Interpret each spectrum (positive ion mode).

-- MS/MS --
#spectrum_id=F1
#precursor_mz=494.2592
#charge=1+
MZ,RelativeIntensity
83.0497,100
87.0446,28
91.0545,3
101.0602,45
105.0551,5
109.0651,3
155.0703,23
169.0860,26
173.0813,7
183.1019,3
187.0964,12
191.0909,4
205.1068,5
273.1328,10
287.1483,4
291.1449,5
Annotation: C22H40NO11+; most likely C22H36O11 as [M+NH4]+. No structure assigned. Likely class: Carboxylic acids and derivatives. Observed at 8.3 min.
Assigned peaks: 83.0497 C5H7O+; 87.0446 C4H7O2+; 101.0602 C5H9O2+; 105.0551 C4H9O3+; 155.0703 C8H11O3+; 169.0860 C9H13O3+; 173.0813 C8H13O4+; 187.0964 C9H15O4+; 205.1068 C9H17O5+; 273.1328 C13H21O6+; 291.1449 C13H23O7+

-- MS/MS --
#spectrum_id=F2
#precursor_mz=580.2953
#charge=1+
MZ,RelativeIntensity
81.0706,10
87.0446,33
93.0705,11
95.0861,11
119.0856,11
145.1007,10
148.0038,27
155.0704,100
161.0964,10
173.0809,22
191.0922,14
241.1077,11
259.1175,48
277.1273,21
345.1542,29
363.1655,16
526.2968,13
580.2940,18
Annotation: Composition C26H46NO13+; not identified further. Likely class: Carboxylic acids and derivatives. Observed at 8.0 min.
Assigned peaks: 81.0706 C6H9+; 87.0446 C4H7O2+; 93.0705 C7H9+; 95.0861 C7H11+; 119.0856 C9H11+; 145.1007 C11H13+; 155.0704 C8H11O3+; 161.0964 C11H13O+; 173.0809 C8H13O4+; 191.0922 C8H15O5+; 241.1077 C12H17O5+; 259.1175 C12H19O6+; 345.1542 C16H25O8+; 363.1655 C16H27O9+; 580.2940 precursor

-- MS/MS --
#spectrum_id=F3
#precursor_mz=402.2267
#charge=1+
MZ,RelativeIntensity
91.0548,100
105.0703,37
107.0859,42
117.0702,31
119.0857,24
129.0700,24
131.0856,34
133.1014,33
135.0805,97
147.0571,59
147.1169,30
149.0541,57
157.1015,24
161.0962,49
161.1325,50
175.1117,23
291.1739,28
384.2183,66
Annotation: Not annotated. Observed at 8.2 min.

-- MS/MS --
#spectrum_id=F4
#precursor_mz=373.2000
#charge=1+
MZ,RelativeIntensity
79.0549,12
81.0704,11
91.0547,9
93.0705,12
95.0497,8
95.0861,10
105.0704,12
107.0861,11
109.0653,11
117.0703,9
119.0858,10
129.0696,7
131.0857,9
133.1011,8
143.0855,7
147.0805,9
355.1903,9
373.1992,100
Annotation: Composition C22H29O5+; not identified further. Observed at 7.8 min.
Assigned peaks: 79.0549 C6H7+; 81.0704 C6H9+; 91.0547 C7H7+; 93.0705 C7H9+; 95.0497 C6H7O+; 95.0861 C7H11+; 105.0704 C8H9+; 107.0861 C8H11+; 109.0653 C7H9O+; 117.0703 C9H9+; 119.0858 C9H11+; 129.0696 C10H9+; 131.0857 C10H11+; 133.1011 C10H13+; 143.0855 C11H11+; 147.0805 C10H11O+; 355.1903 C22H27O4+ (loss of H2O); 373.1992 precursor

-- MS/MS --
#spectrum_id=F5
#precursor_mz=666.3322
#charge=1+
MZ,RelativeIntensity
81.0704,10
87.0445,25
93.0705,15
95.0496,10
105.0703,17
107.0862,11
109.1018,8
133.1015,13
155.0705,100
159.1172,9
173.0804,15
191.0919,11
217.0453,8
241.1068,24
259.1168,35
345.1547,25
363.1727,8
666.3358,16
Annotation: C30H52NO15+; most likely C30H48O15 as [M+NH4]+. No structure assigned. Likely class: Carboxylic acids and derivatives. Observed at 8.7 min.
Assigned peaks: 81.0704 C6H9+; 87.0445 C4H7O2+; 93.0705 C7H9+; 95.0496 C6H7O+; 105.0703 C8H9+; 107.0862 C8H11+; 109.1018 C8H13+; 133.1015 C10H13+; 155.0705 C8H11O3+; 159.1172 C12H15+; 173.0804 C8H13O4+; 191.0919 C8H15O5+; 241.1068 C12H17O5+; 345.1547 C16H25O8+; 666.3358 precursor
Chance of each structure for C30H48O15 [M+NH4]+: CCOC(=O)CC(C)OC(=O)CC(C)OC(=O)CC(C)OC(=O)CC(C)OC(=O)CC(C)OC(=O)CC(C)OC(=O)CC(C)O (in silico) (0.14); other (0.86)

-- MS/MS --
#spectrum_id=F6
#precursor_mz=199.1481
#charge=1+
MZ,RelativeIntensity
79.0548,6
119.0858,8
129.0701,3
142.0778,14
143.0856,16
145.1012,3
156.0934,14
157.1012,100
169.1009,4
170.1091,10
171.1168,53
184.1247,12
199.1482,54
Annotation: Composition C15H19+; not identified further. Observed at 7.5 min.
Assigned peaks: 79.0548 C6H7+ (loss of C9H12); 119.0858 C9H11+ (loss of C6H8); 142.0778 C11H10+•; 143.0856 C11H11+ (loss of C4H8); 156.0934 C12H12+•; 157.1012 C12H13+ (loss of C3H6); 171.1168 C13H15+ (loss of C2H4); 184.1247 C14H16+•; 199.1482 precursor

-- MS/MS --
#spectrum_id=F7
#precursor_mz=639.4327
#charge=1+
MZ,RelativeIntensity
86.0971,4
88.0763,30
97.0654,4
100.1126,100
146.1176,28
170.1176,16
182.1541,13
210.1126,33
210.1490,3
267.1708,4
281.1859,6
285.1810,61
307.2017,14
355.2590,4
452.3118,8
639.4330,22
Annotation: C33H59N4O8+; most likely C33H58N4O8 as [M+H]+. No structure assigned. Likely class: Peptidomimetics. Observed at 8.4 min.
Assigned peaks: 88.0763 C4H10NO+; 97.0654 C6H9O+; 100.1126 C6H14N+; 146.1176 C7H16NO2+; 170.1176 C9H16NO2+; 182.1541 C11H20NO+; 210.1126 C11H16NO3+; 267.1708 C14H23N2O3+; 281.1859 C15H25N2O3+; 285.1810 C14H25N2O4+; 307.2017 C17H27N2O3+; 355.2590 C19H35N2O4+; 452.3118 C24H42N3O5+ (loss of C9H17NO3); 639.4330 precursor

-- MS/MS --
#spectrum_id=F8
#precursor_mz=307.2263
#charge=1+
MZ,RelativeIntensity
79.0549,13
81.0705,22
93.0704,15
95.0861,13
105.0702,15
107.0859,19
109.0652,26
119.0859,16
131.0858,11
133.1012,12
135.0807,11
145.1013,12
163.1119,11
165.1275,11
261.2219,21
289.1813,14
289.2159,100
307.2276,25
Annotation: Level 3: related to the [M+H]+ ion of 8-[3-oxo-2-[(E)-pent-2-enyl]cyclopenten-1-yl]octanoic acid, CCC=CCC1=C(CCCCCCCC(=O)O)CCC1=O, with +CH2 (+14.0157 Da). 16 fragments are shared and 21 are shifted. That gives C19H30O3 ([M+H]+). Likely change: one more CH2 (methylated form or homolog). The formula is firmer than the structure. Observed at 8.8 min.
Assigned peaks: 79.0549 C6H7+; 81.0705 C6H9+; 93.0704 C7H9+; 95.0861 C7H11+; 105.0702 C8H9+; 107.0859 C8H11+; 109.0652 C7H9O+ (loss of C12H22O2); 119.0859 C9H11+ (loss of C10H20O3); 131.0858 C10H11+ (loss of C9H20O3); 133.1012 C10H13+ (loss of C9H18O3); 135.0807 C9H11O+ (loss of C10H20O2); 145.1013 C11H13+ (loss of C8H18O3); 163.1119 C11H15O+ (loss of C8H16O2); 261.2219 C18H29O+ (loss of CH2O2); 289.2159 C19H29O2+ (loss of H2O); 307.2276 precursor

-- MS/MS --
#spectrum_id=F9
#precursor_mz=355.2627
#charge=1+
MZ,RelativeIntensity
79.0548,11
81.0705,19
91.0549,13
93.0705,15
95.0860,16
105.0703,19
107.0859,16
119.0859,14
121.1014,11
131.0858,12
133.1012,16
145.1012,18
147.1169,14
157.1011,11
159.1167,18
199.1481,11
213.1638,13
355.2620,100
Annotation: Composition C24H35O2+; not identified further. Likely class: Steroids and steroid derivatives. Observed at 8.7 min.
Assigned peaks: 79.0548 C6H7+; 81.0705 C6H9+; 91.0549 C7H7+; 93.0705 C7H9+; 95.0860 C7H11+; 105.0703 C8H9+; 107.0859 C8H11+; 119.0859 C9H11+; 121.1014 C9H13+; 131.0858 C10H11+; 133.1012 C10H13+; 145.1012 C11H13+; 147.1169 C11H15+; 157.1011 C12H13+ (loss of C12H22O2); 159.1167 C12H15+ (loss of C12H20O2); 199.1481 C15H19+ (loss of C9H16O2); 213.1638 C16H21+ (loss of C8H14O2); 355.2620 precursor
Chance of each structure for C24H38O4 [M+H-2H2O]+: Apocholic acid, CC(CCC(=O)O)C1CCC2=C3CCC4CC(O)CCC4(C)C3CC(O)C21C (0.08); 3beta,7alpha-Dihydroxychol-4-en-24-oic Acid, CC(CCC(=O)O)C1CCC2C3C(O)CC4=CC(O)CCC4(C)C3CCC12C (0.06); CC(CCC(=O)O)C1CCC2C3C4OC4C4CC(O)CCC4(C)C3CCC12C (0.04); 3beta,6beta-Dihydroxychol-4-en-24-oic Acid, CC(CCC(=O)O)C1CCC2C3CC(O)C4=CC(O)CCC4(C)C3CCC12C (0.04); other (0.78)

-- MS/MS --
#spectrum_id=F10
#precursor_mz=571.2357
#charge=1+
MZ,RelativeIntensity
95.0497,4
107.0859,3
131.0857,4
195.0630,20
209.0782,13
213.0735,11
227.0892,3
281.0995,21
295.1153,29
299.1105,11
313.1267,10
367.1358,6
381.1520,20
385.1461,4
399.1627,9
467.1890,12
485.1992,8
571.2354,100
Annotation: C25H40NaO13+; most likely C25H40O13 as [M+Na]+. No structure assigned. Likely class: Carboxylic acids and derivatives. Observed at 8.8 min.
Assigned peaks: 95.0497 C6H7O+; 107.0859 C8H11+; 131.0857 C10H11+; 195.0630 C8H12NaO4+; 209.0782 C9H14NaO4+; 213.0735 C8H14NaO5+; 227.0892 C9H16NaO5+; 281.0995 C12H18NaO6+; 295.1153 C13H20NaO6+; 299.1105 C12H20NaO7+; 313.1267 C13H22NaO7+; 367.1358 C16H24NaO8+; 381.1520 C17H26NaO8+ (loss of C8H14O5); 399.1627 C17H28NaO9+ (loss of C8H12O4); 467.1890 C21H32NaO10+ (loss of C4H8O3); 485.1992 C21H34NaO11+ (loss of C4H6O2); 571.2354 precursor
Chance of each structure for C25H40O13 [M+Na]+: COC(=O)CC(C)OC(=O)CC(C)OC(=O)CC(C)OC(=O)CC(C)OC(=O)CC(C)OC(=O)CC(C)O (in silico) (0.08); CCC(O)C(=O)OC(CC)C(=O)OC(CC)C(=O)OC(CC)C(=O)OC(CC)C(=O)OC(CC)C(=O)OC (0.05); other (0.87)

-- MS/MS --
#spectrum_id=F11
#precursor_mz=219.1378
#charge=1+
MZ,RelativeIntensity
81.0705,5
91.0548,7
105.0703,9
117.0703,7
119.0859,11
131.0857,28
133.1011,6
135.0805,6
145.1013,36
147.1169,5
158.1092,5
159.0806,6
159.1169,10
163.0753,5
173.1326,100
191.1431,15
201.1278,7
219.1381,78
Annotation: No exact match. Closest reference: parthenolide, C=C1C(=O)OC2C1CCC(C)=CCCC1(C)OC21 ([M+H-H2O]+ 231.1380), shifted by -12.0000 (-C). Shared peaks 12, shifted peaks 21. That gives C14H19O2+. The scaffold is a hypothesis. Observed at 7.8 min.
Assigned peaks: 81.0705 C6H9+ (loss of C8H10O2); 91.0548 C7H7+ (loss of C7H12O2); 105.0703 C8H9+ (loss of C6H10O2); 117.0703 C9H9+ (loss of C5H10O2); 119.0859 C9H11+ (loss of C5H8O2); 131.0857 C10H11+ (loss of C4H8O2); 133.1011 C10H13+ (loss of C4H6O2); 135.0805 C9H11O+ (loss of C5H8O); 145.1013 C11H13+ (loss of C3H6O2); 147.1169 C11H15+ (loss of C3H4O2); 159.0806 C11H11O+ (loss of C3H8O); 159.1169 C12H15+ (loss of C2H4O2); 163.0753 C10H11O2+ (loss of C4H8); 173.1326 C13H17+ (loss of CH2O2); 191.1431 C13H19O+ (loss of CO); 201.1278 C14H17O+ (loss of H2O); 219.1381 precursor

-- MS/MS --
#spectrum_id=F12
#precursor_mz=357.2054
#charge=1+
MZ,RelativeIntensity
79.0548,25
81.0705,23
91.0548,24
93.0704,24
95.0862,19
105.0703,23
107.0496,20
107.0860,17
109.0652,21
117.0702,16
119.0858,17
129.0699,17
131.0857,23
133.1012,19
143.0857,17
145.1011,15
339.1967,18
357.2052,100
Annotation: Composition C22H29O4+; not identified further. Observed at 8.4 min.
Assigned peaks: 79.0548 C6H7+; 81.0705 C6H9+; 91.0548 C7H7+; 93.0704 C7H9+; 95.0862 C7H11+; 105.0703 C8H9+; 107.0496 C7H7O+; 107.0860 C8H11+; 109.0652 C7H9O+; 117.0702 C9H9+; 119.0858 C9H11+; 129.0699 C10H9+; 131.0857 C10H11+; 133.1012 C10H13+; 143.0857 C11H11+; 145.1011 C11H13+; 339.1967 C22H27O3+ (loss of H2O); 357.2052 precursor

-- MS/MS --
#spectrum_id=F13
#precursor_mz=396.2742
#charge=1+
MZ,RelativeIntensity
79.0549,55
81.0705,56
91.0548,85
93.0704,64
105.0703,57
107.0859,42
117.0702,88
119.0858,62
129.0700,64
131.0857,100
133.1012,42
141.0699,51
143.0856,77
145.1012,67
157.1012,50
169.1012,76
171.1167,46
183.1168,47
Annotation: Composition C22H38NO5+; not identified further. Observed at 8.3 min.
Assigned peaks: 79.0549 C6H7+; 81.0705 C6H9+; 91.0548 C7H7+; 93.0704 C7H9+; 105.0703 C8H9+; 107.0859 C8H11+; 117.0702 C9H9+; 119.0858 C9H11+; 129.0700 C10H9+; 131.0857 C10H11+; 133.1012 C10H13+; 141.0699 C11H9+; 143.0856 C11H11+; 145.1012 C11H13+; 157.1012 C12H13+; 169.1012 C13H13+; 171.1167 C13H15+; 183.1168 C14H15+

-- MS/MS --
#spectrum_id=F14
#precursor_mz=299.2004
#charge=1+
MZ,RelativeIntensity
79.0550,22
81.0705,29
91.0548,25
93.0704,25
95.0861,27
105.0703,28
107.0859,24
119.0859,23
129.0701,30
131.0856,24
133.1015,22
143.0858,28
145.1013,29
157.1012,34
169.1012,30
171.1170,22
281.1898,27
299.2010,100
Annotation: Composition C20H27O2+; not identified further. Observed at 7.6 min.
Assigned peaks: 79.0550 C6H7+; 81.0705 C6H9+; 91.0548 C7H7+; 93.0704 C7H9+; 95.0861 C7H11+; 105.0703 C8H9+ (loss of C12H18O2); 107.0859 C8H11+ (loss of C12H16O2); 119.0859 C9H11+ (loss of C11H16O2); 129.0701 C10H9+ (loss of C10H18O2); 131.0856 C10H11+ (loss of C10H16O2); 133.1015 C10H13+ (loss of C10H14O2); 143.0858 C11H11+ (loss of C9H16O2); 145.1013 C11H13+ (loss of C9H14O2); 157.1012 C12H13+ (loss of C8H14O2); 169.1012 C13H13+ (loss of C7H14O2); 171.1170 C13H15+ (loss of C7H12O2); 281.1898 C20H25O+ (loss of H2O); 299.2010 precursor

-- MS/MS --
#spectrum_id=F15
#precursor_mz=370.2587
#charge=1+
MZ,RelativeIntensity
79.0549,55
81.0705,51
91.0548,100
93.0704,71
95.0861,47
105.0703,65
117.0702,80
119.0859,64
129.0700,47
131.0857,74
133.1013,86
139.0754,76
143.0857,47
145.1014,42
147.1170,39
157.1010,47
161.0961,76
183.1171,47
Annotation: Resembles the [M+NH4]+ spectrum of 7-hydroxy-1,4a-dimethyl-9-oxo-7-propan-2-yl-2,3,4,4b,5,6,10,10a-octahydrophenanthrene-1-carboxylic acid (CC(C)C1(O)C=C2C(=O)CC3C(C)(C(=O)O)CCCC3(C)C2CC1, m/z 352.2482); the precursor differs by +H2O. 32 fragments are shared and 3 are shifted. Ion formula C20H36NO5+. Treat the relationship as a lead only. Observed at 7.7 min.
Assigned peaks: 79.0549 C6H7+; 81.0705 C6H9+; 91.0548 C7H7+; 93.0704 C7H9+; 95.0861 C7H11+; 105.0703 C8H9+; 117.0702 C9H9+; 119.0859 C9H11+; 129.0700 C10H9+; 131.0857 C10H11+; 133.1013 C10H13+; 139.0754 C8H11O2+; 143.0857 C11H11+; 145.1014 C11H13+; 147.1170 C11H15+; 157.1010 C12H13+; 161.0961 C11H13O+; 183.1171 C14H15+ (loss of C6H21NO5)

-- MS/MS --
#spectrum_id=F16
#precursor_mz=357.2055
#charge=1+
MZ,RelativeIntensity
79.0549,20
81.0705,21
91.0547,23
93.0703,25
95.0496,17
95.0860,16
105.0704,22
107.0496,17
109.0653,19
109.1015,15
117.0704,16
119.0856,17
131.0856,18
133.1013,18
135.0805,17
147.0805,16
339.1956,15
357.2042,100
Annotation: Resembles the [M+H]+ spectrum of Gestoden (C#CC1(O)C=CC2C3CC=C4CC(=O)CCC4C3CCC21CC, m/z 311.2006); the precursor differs by +CH2O2. 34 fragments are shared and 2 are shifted. Ion C22H29O4+, neutral C22H28O4. Treat the relationship as a lead only. Observed at 9.0 min.
Assigned peaks: 79.0549 C6H7+; 81.0705 C6H9+; 91.0547 C7H7+; 93.0703 C7H9+; 95.0860 C7H11+; 105.0704 C8H9+; 107.0496 C7H7O+; 109.0653 C7H9O+; 109.1015 C8H13+; 117.0704 C9H9+; 119.0856 C9H11+; 131.0856 C10H11+; 133.1013 C10H13+; 135.0805 C9H11O+; 147.0805 C10H11O+; 339.1956 C22H27O3+ (loss of H2O); 357.2042 precursor

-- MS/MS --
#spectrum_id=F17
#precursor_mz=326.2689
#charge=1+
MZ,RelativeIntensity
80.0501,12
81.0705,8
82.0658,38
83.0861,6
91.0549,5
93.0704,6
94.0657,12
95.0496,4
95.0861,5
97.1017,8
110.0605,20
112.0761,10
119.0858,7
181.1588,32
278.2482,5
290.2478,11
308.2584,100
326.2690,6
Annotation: Composition C19H36NO3+; not identified further. Observed at 8.9 min.
Assigned peaks: 80.0501 C5H6N+; 81.0705 C6H9+; 82.0658 C5H8N+; 83.0861 C6H11+; 91.0549 C7H7+; 93.0704 C7H9+; 94.0657 C6H8N+; 95.0496 C6H7O+; 95.0861 C7H11+; 97.1017 C7H13+; 110.0605 C6H8NO+; 112.0761 C6H10NO+; 119.0858 C9H11+; 181.1588 C12H21O+ (loss of C7H15NO2); 278.2482 C18H32NO+ (loss of CH4O2); 290.2478 C19H32NO+ (loss of 2 H2O); 308.2584 C19H34NO2+ (loss of H2O); 326.2690 precursor

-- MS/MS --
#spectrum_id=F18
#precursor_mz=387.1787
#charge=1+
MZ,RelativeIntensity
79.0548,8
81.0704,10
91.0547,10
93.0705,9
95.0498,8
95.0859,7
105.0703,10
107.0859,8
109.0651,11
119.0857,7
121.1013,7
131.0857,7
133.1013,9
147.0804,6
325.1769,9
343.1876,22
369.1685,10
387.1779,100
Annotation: C20H28NaO6+; most likely C20H28O6 as [M+Na]+. No structure assigned. Observed at 8.6 min.
Assigned peaks: 79.0548 C6H7+; 81.0704 C6H9+; 91.0547 C7H7+; 93.0705 C7H9+; 95.0498 C6H7O+; 95.0859 C7H11+; 105.0703 C8H9+; 107.0859 C8H11+; 109.0651 C7H9O+; 119.0857 C9H11+; 121.1013 C9H13+; 131.0857 C10H11+; 133.1013 C10H13+; 147.0804 C10H11O+; 325.1769 C19H26NaO3+ (loss of CH2O3); 343.1876 C19H28NaO4+ (loss of CO2); 369.1685 C20H26NaO5+ (loss of H2O); 387.1779 precursor

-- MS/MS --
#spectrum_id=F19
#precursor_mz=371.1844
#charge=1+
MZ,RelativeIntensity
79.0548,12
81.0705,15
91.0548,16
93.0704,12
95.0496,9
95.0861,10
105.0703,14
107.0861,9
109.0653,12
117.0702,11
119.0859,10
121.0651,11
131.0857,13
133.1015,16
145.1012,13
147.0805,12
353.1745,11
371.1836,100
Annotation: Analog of Verrucarol (CC1=CC2OC3CC(O)C(C)(C2(CO)CC1)C31CO1); mass difference +104.0262, +C7H4O. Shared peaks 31, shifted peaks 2. Ion C22H27O5+, neutral C22H26O5. The link is tentative. Observed at 8.5 min.
Assigned peaks: 79.0548 C6H7+; 81.0705 C6H9+; 91.0548 C7H7+; 93.0704 C7H9+; 95.0496 C6H7O+; 95.0861 C7H11+; 105.0703 C8H9+; 107.0861 C8H11+; 109.0653 C7H9O+; 119.0859 C9H11+; 121.0651 C8H9O+; 131.0857 C10H11+; 133.1015 C10H13+; 145.1012 C11H13+; 147.0805 C10H11O+; 353.1745 C22H25O4+ (loss of H2O); 371.1836 precursor

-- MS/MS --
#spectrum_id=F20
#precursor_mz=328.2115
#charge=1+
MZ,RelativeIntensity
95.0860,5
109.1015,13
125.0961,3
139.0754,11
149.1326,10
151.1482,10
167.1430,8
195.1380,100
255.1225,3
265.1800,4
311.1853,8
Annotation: Composition C17H30NO5+; not identified further. Observed at 8.6 min.
Assigned peaks: 95.0860 C7H11+; 109.1015 C8H13+; 139.0754 C8H11O2+ (loss of C9H19NO3); 149.1326 C11H17+ (loss of C6H13NO5); 151.1482 C11H19+ (loss of C6H11NO5); 167.1430 C11H19O+ (loss of C6H11NO4); 195.1380 C12H19O2+ (loss of C5H11NO3); 311.1853 C17H27O5+ (loss of NH3)

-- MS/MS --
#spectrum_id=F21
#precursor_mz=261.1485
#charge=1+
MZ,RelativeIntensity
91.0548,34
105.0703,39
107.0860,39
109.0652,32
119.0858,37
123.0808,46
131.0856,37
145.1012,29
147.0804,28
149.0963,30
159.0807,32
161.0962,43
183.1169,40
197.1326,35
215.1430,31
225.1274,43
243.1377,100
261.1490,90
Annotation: Composition C16H21O3+; not identified further. Observed at 8.4 min.
Assigned peaks: 91.0548 C7H7+ (loss of C9H14O3); 105.0703 C8H9+ (loss of C8H12O3); 107.0860 C8H11+ (loss of C8H10O3); 109.0652 C7H9O+ (loss of C9H12O2); 119.0858 C9H11+ (loss of C7H10O3); 123.0808 C8H11O+ (loss of C8H10O2); 131.0856 C10H11+ (loss of C6H10O3); 145.1012 C11H13+ (loss of C5H8O3); 147.0804 C10H11O+ (loss of C6H10O2); 149.0963 C10H13O+ (loss of C6H8O2); 159.0807 C11H11O+ (loss of C5H10O2); 161.0962 C11H13O+ (loss of C5H8O2); 183.1169 C14H15+ (loss of C2H6O3); 197.1326 C15H17+ (loss of CH2O2 + H2O); 215.1430 C15H19O+ (loss of CH2O2); 225.1274 C16H17O+ (loss of 2 H2O); 243.1377 C16H19O2+ (loss of H2O); 261.1490 precursor

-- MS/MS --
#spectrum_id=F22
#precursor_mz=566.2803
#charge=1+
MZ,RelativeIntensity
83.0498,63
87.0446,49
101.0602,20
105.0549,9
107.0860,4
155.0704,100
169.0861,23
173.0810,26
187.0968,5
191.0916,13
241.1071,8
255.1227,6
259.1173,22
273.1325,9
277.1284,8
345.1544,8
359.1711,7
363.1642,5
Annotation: C25H44NO13+; most likely C25H40O13 as [M+NH4]+. No structure assigned. Likely class: Carboxylic acids and derivatives. Observed at 8.6 min.
Assigned peaks: 83.0498 C5H7O+; 87.0446 C4H7O2+; 101.0602 C5H9O2+; 105.0549 C4H9O3+; 107.0860 C8H11+; 155.0704 C8H11O3+; 169.0861 C9H13O3+; 173.0810 C8H13O4+; 187.0968 C9H15O4+; 191.0916 C8H15O5+; 241.1071 C12H17O5+; 255.1227 C13H19O5+; 259.1173 C12H19O6+; 277.1284 C12H21O7+; 345.1544 C16H25O8+; 359.1711 C17H27O8+

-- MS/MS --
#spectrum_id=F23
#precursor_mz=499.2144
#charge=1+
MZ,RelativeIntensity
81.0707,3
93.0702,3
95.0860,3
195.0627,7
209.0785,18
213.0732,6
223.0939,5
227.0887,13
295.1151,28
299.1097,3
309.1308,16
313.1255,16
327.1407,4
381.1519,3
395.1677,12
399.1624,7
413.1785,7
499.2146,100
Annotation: C22H36NaO11+; most likely C22H36O11 as [M+Na]+. No structure assigned. Observed at 8.3 min.
Assigned peaks: 81.0707 C6H9+; 93.0702 C7H9+; 95.0860 C7H11+; 195.0627 C8H12NaO4+; 209.0785 C9H14NaO4+; 213.0732 C8H14NaO5+; 223.0939 C10H16NaO4+; 227.0887 C9H16NaO5+; 295.1151 C13H20NaO6+; 299.1097 C12H20NaO7+; 309.1308 C14H22NaO6+ (loss of C8H14O5); 313.1255 C13H22NaO7+ (loss of C9H14O4); 381.1519 C17H26NaO8+ (loss of C5H10O3); 395.1677 C18H28NaO8+ (loss of C4H8O3); 399.1624 C17H28NaO9+ (loss of C5H8O2); 413.1785 C18H30NaO9+ (loss of C4H6O2); 499.2146 precursor

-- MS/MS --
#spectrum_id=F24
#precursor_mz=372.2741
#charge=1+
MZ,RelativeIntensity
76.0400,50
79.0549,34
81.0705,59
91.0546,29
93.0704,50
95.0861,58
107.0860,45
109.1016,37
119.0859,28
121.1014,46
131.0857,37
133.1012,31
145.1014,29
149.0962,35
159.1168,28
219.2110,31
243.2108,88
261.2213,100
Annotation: Composition C20H38NO5+; not identified further. Likely class: Carboxylic acids and derivatives. Observed at 8.7 min.
Assigned peaks: 76.0400 C2H6NO2+; 79.0549 C6H7+; 81.0705 C6H9+; 91.0546 C7H7+; 93.0704 C7H9+; 95.0861 C7H11+; 107.0860 C8H11+; 109.1016 C8H13+; 119.0859 C9H11+; 121.1014 C9H13+; 131.0857 C10H11+; 133.1012 C10H13+; 145.1014 C11H13+; 149.0962 C10H13O+; 159.1168 C12H15+; 219.2110 C16H27+ (loss of C4H11NO5); 243.2108 C18H27+ (loss of C2H11NO5); 261.2213 C18H29O+ (loss of C2H9NO4)

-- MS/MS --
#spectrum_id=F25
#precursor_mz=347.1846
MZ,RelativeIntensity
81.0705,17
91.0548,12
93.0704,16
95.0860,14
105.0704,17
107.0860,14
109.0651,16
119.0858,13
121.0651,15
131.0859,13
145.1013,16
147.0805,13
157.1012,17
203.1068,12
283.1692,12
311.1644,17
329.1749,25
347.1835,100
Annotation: Unassigned. Observed at 7.9 min.

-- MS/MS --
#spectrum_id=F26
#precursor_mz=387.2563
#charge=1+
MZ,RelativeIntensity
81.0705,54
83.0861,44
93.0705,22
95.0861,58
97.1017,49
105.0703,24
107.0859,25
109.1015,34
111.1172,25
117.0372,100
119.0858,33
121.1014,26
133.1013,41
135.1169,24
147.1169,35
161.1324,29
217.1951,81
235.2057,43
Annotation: Best formula C21H38O4S as [M+H]+; not identified further. Observed at 7.8 min.
Assigned peaks: 81.0705 C6H9+; 83.0861 C6H11+; 93.0705 C7H9+; 95.0861 C7H11+; 97.1017 C7H13+; 105.0703 C8H9+; 107.0859 C8H11+; 109.1015 C8H13+; 111.1172 C8H15+; 117.0372 C5H9OS+; 119.0858 C9H11+; 121.1014 C9H13+; 133.1013 C10H13+; 135.1169 C10H15+; 147.1169 C11H15+; 161.1324 C12H17+; 217.1951 C16H25+ (loss of C5H14O4S); 235.2057 C16H27O+ (loss of C5H12O3S)

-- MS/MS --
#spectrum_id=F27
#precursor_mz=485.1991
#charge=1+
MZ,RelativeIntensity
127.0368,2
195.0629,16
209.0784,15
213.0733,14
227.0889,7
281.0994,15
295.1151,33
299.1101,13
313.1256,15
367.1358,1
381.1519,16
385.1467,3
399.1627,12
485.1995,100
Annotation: C21H34NaO11+; most likely C21H34O11 as [M+Na]+. No structure assigned. Likely class: Carboxylic acids and derivatives. Observed at 7.7 min.
Assigned peaks: 127.0368 C4H8NaO3+; 195.0629 C8H12NaO4+; 209.0784 C9H14NaO4+; 213.0733 C8H14NaO5+; 227.0889 C9H16NaO5+; 281.0994 C12H18NaO6+; 295.1151 C13H20NaO6+ (loss of C8H14O5); 299.1101 C12H20NaO7+ (loss of C9H14O4); 313.1256 C13H22NaO7+ (loss of C8H12O4); 381.1519 C17H26NaO8+ (loss of C4H8O3); 385.1467 C16H26NaO9+ (loss of C5H8O2); 399.1627 C17H28NaO9+ (loss of C4H6O2); 485.1995 precursor
Chance of each structure for C21H34O11 [M+Na]+: COC(=O)CC(C)OC(=O)CC(C)OC(=O)CC(C)OC(=O)CC(C)OC(=O)CC(C)O (in silico) (0.23); other (0.77)

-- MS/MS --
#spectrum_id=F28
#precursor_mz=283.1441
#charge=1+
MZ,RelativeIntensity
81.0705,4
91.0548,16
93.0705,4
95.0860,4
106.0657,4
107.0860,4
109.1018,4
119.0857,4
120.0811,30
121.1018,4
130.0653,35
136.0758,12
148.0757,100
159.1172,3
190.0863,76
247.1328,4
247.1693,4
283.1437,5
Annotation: C17H19N2O2+; most likely C17H18N2O2 as [M+H]+. No structure assigned. Observed at 7.5 min.
Assigned peaks: 91.0548 C7H7+ (loss of C10H12N2O2); 93.0705 C7H9+ (loss of C10H10N2O2); 106.0657 C7H8N+ (loss of C10H11NO2); 107.0860 C8H11+ (loss of C9H8N2O2); 119.0857 C9H11+ (loss of C8H8N2O2); 120.0811 C8H10N+ (loss of C9H9NO2); 130.0653 C9H8N+ (loss of C8H11NO2); 136.0758 C8H10NO+ (loss of C9H9NO); 148.0757 C9H10NO+ (loss of C8H9NO); 190.0863 C11H12NO2+ (loss of C6H7N); 283.1437 precursor
Chance of each structure for C17H18N2O2 [M+H]+: N-phenyl-3-[(2-phenylacetyl)amino]propanamide, O=C(Cc1ccccc1)NCCC(=O)Nc1ccccc1 (0.06); Nc1ccccc1C(=O)CCNC(=O)Cc1ccccc1 (in silico) (0.04); other (0.90)

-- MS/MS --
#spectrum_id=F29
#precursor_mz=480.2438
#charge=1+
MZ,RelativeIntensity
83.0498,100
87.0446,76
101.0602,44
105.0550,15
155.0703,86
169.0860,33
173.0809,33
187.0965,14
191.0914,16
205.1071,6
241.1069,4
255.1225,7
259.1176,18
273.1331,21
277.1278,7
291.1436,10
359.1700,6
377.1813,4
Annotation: C21H38NO11+; most likely C21H34O11 as [M+NH4]+. No structure assigned. Likely class: Carboxylic acids and derivatives. Observed at 7.7 min.
Assigned peaks: 83.0498 C5H7O+; 87.0446 C4H7O2+; 101.0602 C5H9O2+; 105.0550 C4H9O3+; 155.0703 C8H11O3+; 169.0860 C9H13O3+; 173.0809 C8H13O4+; 187.0965 C9H15O4+; 191.0914 C8H15O5+; 205.1071 C9H17O5+; 241.1069 C12H17O5+; 255.1225 C13H19O5+; 259.1176 C12H19O6+; 273.1331 C13H21O6+; 277.1278 C12H21O7+; 291.1436 C13H23O7+ (loss of C8H15NO4); 359.1700 C17H27O8+ (loss of C4H11NO3); 377.1813 C17H29O9+ (loss of C4H9NO2)

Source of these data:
Source given for the study: environmental samples
MS platform: Q Exactive
Extract: PPL solid-phase extraction
Material: seawater dissolved organic matter
Method: positive mode
Dataset: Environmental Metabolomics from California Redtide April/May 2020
